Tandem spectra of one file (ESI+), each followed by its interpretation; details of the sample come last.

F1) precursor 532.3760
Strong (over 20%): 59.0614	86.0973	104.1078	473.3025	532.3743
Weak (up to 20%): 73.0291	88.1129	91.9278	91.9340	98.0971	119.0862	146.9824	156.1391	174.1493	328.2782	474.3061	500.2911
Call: C26H56NNaO6P+; most likely C26H56NO6P as [M+Na]+. No structure assigned. Class: Glycerophospholipids. Estimated probability 0.99. RT 5.6 min.
Peaks:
m/z 532.3743 precursor
m/z 473.3025 C23H47NaO6P+ loss of C3H9N
m/z 174.1493 C9H20NO2+
m/z 156.1391 C9H18NO+
m/z 146.9824 C2H5NaO4P+
m/z 119.0862 C9H11+
m/z 104.1078 C5H14NO+
m/z 98.0971 C6H12N+
m/z 88.1129 C5H14N+
m/z 86.0973 C5H12N+
m/z 73.0291 C3H5O2+

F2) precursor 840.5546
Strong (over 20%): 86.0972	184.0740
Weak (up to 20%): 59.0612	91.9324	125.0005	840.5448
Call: Formula only (level 4): ion C49H79NO8P+; adduct uncertain. RT 6.1 min.
Peaks:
m/z 125.0005 C2H6O4P+
m/z 86.0972 C5H12N+

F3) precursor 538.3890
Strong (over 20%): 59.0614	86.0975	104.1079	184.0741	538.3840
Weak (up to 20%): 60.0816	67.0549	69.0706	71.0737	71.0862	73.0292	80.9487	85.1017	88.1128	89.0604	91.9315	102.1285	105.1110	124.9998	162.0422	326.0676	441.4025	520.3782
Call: lysophosphatidylcholine; LPC 19:0; C27H56NO7P; [M+H]+. Branching and the place of the chain on the backbone are not determined. RT 5.7 min.
Peaks:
m/z 520.3782 C27H55NO6P+ loss of H2O
m/z 124.9998 C2H6O4P+
m/z 104.1079 C5H14NO+
m/z 88.1128 C5H14N+
m/z 86.0975 C5H12N+
m/z 85.1017 C6H13+
m/z 73.0292 C3H5O2+
m/z 71.0862 C5H11+
m/z 60.0816 C3H10N+

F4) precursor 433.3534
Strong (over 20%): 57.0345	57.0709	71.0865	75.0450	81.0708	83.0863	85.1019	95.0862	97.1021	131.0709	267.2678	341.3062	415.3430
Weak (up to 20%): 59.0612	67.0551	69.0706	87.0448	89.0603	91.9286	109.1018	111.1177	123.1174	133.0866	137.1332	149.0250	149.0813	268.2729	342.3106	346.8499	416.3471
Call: C24H49O6+; most likely C24H48O6 as [M+H]+. No structure assigned. Class: Glycerolipids. Estimated probability 1.00. RT 6.1 min.
Peaks:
m/z 415.3430 C24H47O5+ loss of H2O
m/z 341.3062 C21H41O3+ loss of C3H8O3
m/z 149.0813 C6H13O4+
m/z 137.1332 C10H17+
m/z 131.0709 C6H11O3+
m/z 123.1174 C9H15+
m/z 111.1177 C8H15+
m/z 109.1018 C8H13+
m/z 97.1021 C7H13+
m/z 95.0862 C7H11+
m/z 85.1019 C6H13+
m/z 83.0863 C6H11+
m/z 81.0708 C6H9+
m/z 75.0450 C3H7O2+
m/z 71.0865 C5H11+
m/z 69.0706 C5H9+
m/z 67.0551 C5H7+
m/z 57.0709 C4H9+
m/z 57.0345 C3H5O+
Chance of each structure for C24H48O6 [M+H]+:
44% 3-(2,3-Dihydroxypropoxy)-2-hydroxypropyl stearate, CCCCCCCCCCCCCCCCCC(=O)OCC(O)COCC(O)CO
5% CCCCCCCCCCCCCCCCCC(=O)OC(CO)COCC(O)CO
4% [2-(2,3-dihydroxypropoxy)-3-hydroxypropyl] octadecanoate, CCCCCCCCCCCCCCCCCC(=O)OCC(CO)OCC(O)CO
47% something else

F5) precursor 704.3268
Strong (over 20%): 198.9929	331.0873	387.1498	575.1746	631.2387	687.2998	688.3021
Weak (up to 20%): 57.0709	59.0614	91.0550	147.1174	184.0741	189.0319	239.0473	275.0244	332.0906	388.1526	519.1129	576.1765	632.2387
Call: Level 4: C38H44F2N5O6+. RT 5.6 min.
Peaks:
m/z 687.2998 C38H41F2N4O6+ loss of NH3
m/z 632.2387 C33H32F2N5O6+ loss of C5H12
m/z 631.2387 C34H33F2N4O6+ loss of C4H11N
m/z 575.1746 C30H25F2N4O6+ loss of C8H19N
m/z 519.1129 C26H17F2N4O6+ loss of C12H27N
m/z 147.1174 C11H15+
m/z 59.0614 C2H7N2+
m/z 57.0709 C4H9+

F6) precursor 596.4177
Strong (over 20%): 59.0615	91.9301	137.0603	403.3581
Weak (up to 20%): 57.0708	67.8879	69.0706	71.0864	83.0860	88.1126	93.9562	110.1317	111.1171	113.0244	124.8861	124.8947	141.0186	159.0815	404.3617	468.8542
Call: C33H58NO8+; most likely C33H54O8 as [M+NH4]+. No structure assigned. Estimated probability 0.94. RT 6.2 min.
Peaks:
m/z 403.3581 C27H47O2+ loss of C6H11NO6
m/z 159.0815 C11H11O+
m/z 141.0186 C6H5O4+
m/z 137.0603 C8H9O2+
m/z 113.0244 C5H5O3+
m/z 111.1171 C8H15+
m/z 71.0864 C5H11+
m/z 69.0706 C5H9+
m/z 57.0708 C4H9+

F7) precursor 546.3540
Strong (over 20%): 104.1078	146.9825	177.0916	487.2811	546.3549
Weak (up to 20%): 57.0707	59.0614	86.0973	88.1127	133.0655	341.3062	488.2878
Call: Tentative: LPC 18:0 (C26H54NO7P, [M+Na]+). Compound class: lysophosphatidylcholine. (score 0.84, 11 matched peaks). RT 5.6 min.
Peaks:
m/z 546.3549 precursor
m/z 487.2811 C23H45NaO7P+ loss of C3H9N
m/z 341.3062 C21H41O3+
m/z 146.9825 C2H5NaO4P+
m/z 104.1078 C5H14NO+
m/z 86.0973 C5H12N+
m/z 57.0707 C4H9+

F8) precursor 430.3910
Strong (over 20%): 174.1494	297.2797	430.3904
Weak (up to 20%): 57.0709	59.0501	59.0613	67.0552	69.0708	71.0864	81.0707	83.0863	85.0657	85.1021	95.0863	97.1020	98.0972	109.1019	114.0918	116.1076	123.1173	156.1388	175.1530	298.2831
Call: C25H52NO4+; most likely C25H51NO4 as [M+H]+. No structure assigned. Class: Fatty Acyls. Estimated probability 0.96. RT 5.7 min.
Peaks:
m/z 430.3904 precursor
m/z 297.2797 C19H37O2+ loss of C6H15NO2
m/z 174.1494 C9H20NO2+
m/z 156.1388 C9H18NO+
m/z 116.1076 C6H14NO+
m/z 114.0918 C6H12NO+
m/z 109.1019 C8H13+
m/z 98.0972 C6H12N+
m/z 97.1020 C7H13+
m/z 95.0863 C7H11+
m/z 85.1021 C6H13+
m/z 83.0863 C6H11+
m/z 81.0707 C6H9+
m/z 71.0864 C5H11+
m/z 69.0708 C5H9+
m/z 67.0552 C5H7+
m/z 59.0501 C3H7O+
m/z 57.0709 C4H9+
Chance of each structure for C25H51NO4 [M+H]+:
19% CCCCCCCCCCCCCCCC(=O)OC(C)CN(CC(C)O)CC(C)O (in silico)
81% something else

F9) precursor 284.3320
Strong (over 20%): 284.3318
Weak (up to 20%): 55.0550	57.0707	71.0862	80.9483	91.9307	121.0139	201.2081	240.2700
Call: Composition C19H42N+; not identified further. Class: Organonitrogen compounds. Estimated probability 0.94. RT 5.5 min.
Peaks:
m/z 284.3318 precursor
m/z 240.2700 C16H34N+ loss of C3H8
m/z 71.0862 C5H11+
m/z 57.0707 C4H9+
m/z 55.0550 C4H7+

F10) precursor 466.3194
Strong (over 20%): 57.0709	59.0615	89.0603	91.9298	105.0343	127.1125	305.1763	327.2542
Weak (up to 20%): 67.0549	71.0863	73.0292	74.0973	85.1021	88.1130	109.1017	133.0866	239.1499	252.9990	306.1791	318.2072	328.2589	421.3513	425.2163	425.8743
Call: C26H44NO6+; most likely C26H40O6 as [M+NH4]+. No structure assigned. Class: Benzene and substituted derivatives. Estimated probability 0.97. RT 5.8 min.
Peaks:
m/z 327.2542 C19H35O4+ loss of C7H9NO2
m/z 305.1763 C18H25O4+ loss of C8H19NO2
m/z 127.1125 C8H15O+
m/z 109.1017 C8H13+
m/z 105.0343 C7H5O+
m/z 73.0292 C3H5O2+
m/z 71.0863 C5H11+
m/z 67.0549 C5H7+
m/z 57.0709 C4H9+
Chance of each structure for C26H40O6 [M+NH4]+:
49% 2,3-di(octanoyloxy)propyl benzoate, CCCCCCCC(=O)OCC(COC(=O)c1ccccc1)OC(=O)CCCCCCC
4% CCCCCCCC(=O)OCC(COC(=O)CCCCCCC)OC(=O)c1ccccc1 (in silico)
47% something else

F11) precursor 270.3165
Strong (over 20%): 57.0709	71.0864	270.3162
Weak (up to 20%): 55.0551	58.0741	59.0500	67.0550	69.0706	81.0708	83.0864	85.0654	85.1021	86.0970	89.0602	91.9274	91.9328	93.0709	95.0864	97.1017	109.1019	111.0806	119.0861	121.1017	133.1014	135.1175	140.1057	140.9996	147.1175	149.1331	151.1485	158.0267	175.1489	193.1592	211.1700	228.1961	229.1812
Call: Composition C18H40N+; not identified further. Class: Organonitrogen compounds. Estimated probability 0.98. RT 5.3 min.
Peaks:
m/z 270.3162 precursor
m/z 97.1017 C7H13+ loss of C11H27N
m/z 86.0970 C5H12N+ loss of C13H28
m/z 85.1021 C6H13+ loss of C12H27N
m/z 83.0864 C6H11+ loss of C12H29N
m/z 71.0864 C5H11+ loss of C13H29N
m/z 69.0706 C5H9+
m/z 57.0709 C4H9+
m/z 55.0551 C4H7+

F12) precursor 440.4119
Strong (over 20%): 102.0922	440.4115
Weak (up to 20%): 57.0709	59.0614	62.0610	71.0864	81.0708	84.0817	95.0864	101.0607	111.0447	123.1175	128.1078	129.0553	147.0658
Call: Level 4: C27H53NO3 | [M+H]+. RT 5.6 min.
Peaks:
m/z 440.4115 precursor
m/z 129.0553 C6H9O3+
m/z 123.1175 C9H15+
m/z 102.0922 C5H12NO+
m/z 84.0817 C5H10N+
m/z 81.0708 C6H9+
m/z 71.0864 C5H11+
m/z 62.0610 C2H8NO+
m/z 57.0709 C4H9+

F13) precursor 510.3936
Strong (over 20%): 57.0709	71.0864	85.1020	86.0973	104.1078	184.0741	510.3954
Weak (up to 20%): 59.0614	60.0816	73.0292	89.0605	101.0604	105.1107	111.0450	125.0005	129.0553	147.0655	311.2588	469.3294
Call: [M+H]+ of C26H56NO6P. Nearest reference: LPC O-18:0; the fit is partial. Class: ether lysophosphatidylcholine. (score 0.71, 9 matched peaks). RT 5.5 min.
Peaks:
m/z 510.3954 precursor
m/z 125.0005 C2H6O4P+
m/z 104.1078 C5H14NO+
m/z 86.0973 C5H12N+
m/z 85.1020 C6H13+
m/z 71.0864 C5H11+
m/z 60.0816 C3H10N+
m/z 57.0709 C4H9+

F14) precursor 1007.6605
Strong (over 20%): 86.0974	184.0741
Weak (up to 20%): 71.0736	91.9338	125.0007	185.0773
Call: Unknown. RT 5.6 min.

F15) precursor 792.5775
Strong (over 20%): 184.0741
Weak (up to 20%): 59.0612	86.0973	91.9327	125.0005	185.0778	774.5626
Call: [M+H]+ of PC 34:1;O2, C42H82NO10P. Estimated probability 0.94. RT 5.4 min.
Peaks:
m/z 125.0005 C2H6O4P+
m/z 86.0973 C5H12N+

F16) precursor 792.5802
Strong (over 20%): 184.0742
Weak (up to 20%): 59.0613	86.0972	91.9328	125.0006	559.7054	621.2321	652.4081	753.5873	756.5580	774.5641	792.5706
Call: [M+H]+ of PC 34:1;O2, C42H82NO10P. Estimated probability 0.91. RT 5.9 min.
Peaks:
m/z 774.5641 C42H81NO9P+ loss of H2O
m/z 125.0006 C2H6O4P+
m/z 86.0972 C5H12N+

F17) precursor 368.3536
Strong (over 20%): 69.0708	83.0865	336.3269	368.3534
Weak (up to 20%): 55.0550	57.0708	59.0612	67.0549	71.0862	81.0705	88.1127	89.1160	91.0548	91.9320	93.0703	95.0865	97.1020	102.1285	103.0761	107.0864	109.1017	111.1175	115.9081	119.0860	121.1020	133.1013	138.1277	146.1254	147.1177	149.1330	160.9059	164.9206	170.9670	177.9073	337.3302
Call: C23H46NO2+; most likely C23H45NO2 as [M+H]+. No structure assigned. Estimated probability 0.92. RT 6.1 min.
Peaks:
m/z 368.3534 precursor
m/z 336.3269 C22H42NO+ loss of CH4O
m/z 149.1330 C11H17+
m/z 147.1177 C11H15+
m/z 138.1277 C9H16N+
m/z 133.1013 C10H13+
m/z 121.1020 C9H13+
m/z 119.0860 C9H11+
m/z 111.1175 C8H15+
m/z 109.1017 C8H13+
m/z 107.0864 C8H11+
m/z 103.0761 C5H11O2+
m/z 102.1285 C6H16N+
m/z 97.1020 C7H13+
m/z 95.0865 C7H11+
m/z 93.0703 C7H9+
m/z 91.0548 C7H7+
m/z 88.1127 C5H14N+
m/z 83.0865 C6H11+
m/z 81.0705 C6H9+
m/z 71.0862 C5H11+
m/z 69.0708 C5H9+
m/z 67.0549 C5H7+
m/z 57.0708 C4H9+
m/z 55.0550 C4H7+

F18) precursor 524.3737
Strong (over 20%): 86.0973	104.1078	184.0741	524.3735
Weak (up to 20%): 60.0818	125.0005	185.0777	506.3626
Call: [M+H]+ of LPC 18:0, C26H54NO7P (rule-based lipid annotation). RT 5.3 min.
Peaks:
m/z 524.3735 precursor
m/z 506.3626 C26H53NO6P+ loss of H2O
m/z 125.0005 C2H6O4P+
m/z 104.1078 C5H14NO+
m/z 86.0973 C5H12N+
m/z 60.0818 C3H10N+

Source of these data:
Sample origin: Homo sapiens
Acquired on: Q-Exactive
Study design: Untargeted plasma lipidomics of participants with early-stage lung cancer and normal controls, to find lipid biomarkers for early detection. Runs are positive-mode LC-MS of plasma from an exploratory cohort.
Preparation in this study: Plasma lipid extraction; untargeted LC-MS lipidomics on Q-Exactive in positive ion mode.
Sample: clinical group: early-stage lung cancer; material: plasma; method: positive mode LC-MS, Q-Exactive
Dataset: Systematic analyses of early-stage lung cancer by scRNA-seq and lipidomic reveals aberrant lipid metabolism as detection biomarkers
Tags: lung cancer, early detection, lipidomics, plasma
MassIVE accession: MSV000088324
